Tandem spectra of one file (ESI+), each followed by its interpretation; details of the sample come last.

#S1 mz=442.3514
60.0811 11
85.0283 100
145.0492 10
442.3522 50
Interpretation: Lipid: CAR 18:1;O (C25H47NO5, [M+H]+). Retention 370 s.
Assigned peaks: 442.3522 precursor | 145.0492 C6H9O4+ | 85.0283 C4H5O2+ | 60.0811 C3H10N+

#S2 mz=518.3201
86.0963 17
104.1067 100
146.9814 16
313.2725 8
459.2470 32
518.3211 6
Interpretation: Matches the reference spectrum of LPC 16:0: C24H50NO7P, ion [M+Na]+. Retention 373 s.
Assigned peaks: 518.3211 precursor | 459.2470 C21H41NaO7P+ loss of C3H9N | 313.2725 C19H37O3+ | 146.9814 C2H5NaO4P+ | 104.1067 C5H14NO+ | 86.0963 C5H12N+

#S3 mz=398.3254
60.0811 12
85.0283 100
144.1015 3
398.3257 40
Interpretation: Composition C23H44NO4+; not identified further. (p = 1.00). Retention 374 s.
Assigned peaks: 398.3257 precursor | 85.0283 C4H5O2+ | 60.0811 C3H10N+

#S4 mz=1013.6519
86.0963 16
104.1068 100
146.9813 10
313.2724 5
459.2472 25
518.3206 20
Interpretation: Composition C48H100N2NaO14P2+; not identified further. Likely class: Glycerophospholipids. (p = 0.99). Retention 374 s.
Assigned peaks: 518.3206 C24H50NNaO7P+ | 313.2724 C19H37O3+ | 146.9813 C2H5NaO4P+ | 104.1068 C5H14NO+ | 86.0963 C5H12N+

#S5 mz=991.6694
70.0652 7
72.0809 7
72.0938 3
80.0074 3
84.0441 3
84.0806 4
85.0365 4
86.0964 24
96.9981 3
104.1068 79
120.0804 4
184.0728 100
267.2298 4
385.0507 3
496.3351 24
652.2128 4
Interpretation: Composition C48H101N2O14P2+; not identified further. (p = 0.99). Retention 375 s.
Assigned peaks: 184.0728 C5H15NO4P+ | 120.0804 C8H10N+ | 104.1068 C5H14NO+ | 86.0964 C5H12N+ | 84.0806 C5H10N+ | 72.0809 C4H10N+ | 70.0652 C4H8N+

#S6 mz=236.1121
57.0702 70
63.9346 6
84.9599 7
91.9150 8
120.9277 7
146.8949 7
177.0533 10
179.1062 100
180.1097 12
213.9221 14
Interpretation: Not annotated. Retention 378 s.

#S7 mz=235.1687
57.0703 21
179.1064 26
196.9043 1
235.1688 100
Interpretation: C15H23O2+; most likely C15H22O2 as [M+H]+. No structure assigned. (p = 0.96). Retention 379 s.
Chance of each structure for C15H22O2 [M+H]+: 0.38 3,5-Ditert-butyl-4-hydroxybenzaldehyde, CC(C)(C)c1cc(C=O)cc(C(C)(C)C)c1O | 0.08 1-(4-butoxyphenyl)pentan-1-one, CCCCOc1ccc(C(=O)CCCC)cc1 | 0.08 3,5-Di-tert-butylsalicylaldehyde, CC(C)(C)c1cc(C=O)c(O)c(C(C)(C)C)c1 | 0.46 other
Assigned peaks: 235.1688 precursor | 179.1064 C11H15O2+ loss of C4H8 | 57.0703 C4H9+

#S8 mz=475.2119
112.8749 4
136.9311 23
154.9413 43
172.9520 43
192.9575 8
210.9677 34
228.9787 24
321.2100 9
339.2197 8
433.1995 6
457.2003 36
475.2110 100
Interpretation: Unknown. Retention 381 s.

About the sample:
Species: Mus musculus
Mass spectrometer: Q Exactive
Preparation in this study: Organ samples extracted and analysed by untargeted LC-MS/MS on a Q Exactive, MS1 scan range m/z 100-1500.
Run details: sex: female; material: brain
Dataset: ABX 3D Mouse Plates 22-28
